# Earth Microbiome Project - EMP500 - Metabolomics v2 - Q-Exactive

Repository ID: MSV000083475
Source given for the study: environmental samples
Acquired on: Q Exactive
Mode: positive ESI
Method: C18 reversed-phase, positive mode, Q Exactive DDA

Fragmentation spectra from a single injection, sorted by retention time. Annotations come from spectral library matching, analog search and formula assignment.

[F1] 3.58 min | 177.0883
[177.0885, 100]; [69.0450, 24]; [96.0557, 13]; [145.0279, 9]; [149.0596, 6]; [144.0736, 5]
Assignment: Ion C7H9N6+, likely [M+H]+ of C7H8N6; structure open.
Fragment ions: 69.0450: C3H5N2+; 96.0557: C4H6N3+ (loss of C3H3N3); 177.0885: C7H9N6+ precursor

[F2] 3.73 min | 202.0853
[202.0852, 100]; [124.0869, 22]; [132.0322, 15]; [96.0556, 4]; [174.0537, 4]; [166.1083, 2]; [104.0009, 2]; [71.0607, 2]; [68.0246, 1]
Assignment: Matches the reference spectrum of Simazine. Formula C7H12ClN5, ion [M+H]+, structure CCNc1nc(Cl)nc(NCC)n1. Belongs to Organoheterocyclic compounds / Triazines.
Fragment ions: 71.0607: C3H7N2+; 96.0556: C4H6N3+; 124.0869: C6H10N3+ (loss of CH3ClN2); 132.0322: C4H7ClN3+ (loss of C3H6N2); 166.1083: C7H12N5+ (loss of HCl); 174.0537: C5H9ClN5+ (loss of C2H4); 202.0852: C7H13ClN5+ precursor

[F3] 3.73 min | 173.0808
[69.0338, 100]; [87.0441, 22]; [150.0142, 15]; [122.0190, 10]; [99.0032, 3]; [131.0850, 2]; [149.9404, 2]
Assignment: Composition C8H13O4+; not identified further.
Fragment ions: 69.0338: C4H5O+; 87.0441: C4H7O2+ (loss of C4H6O2)
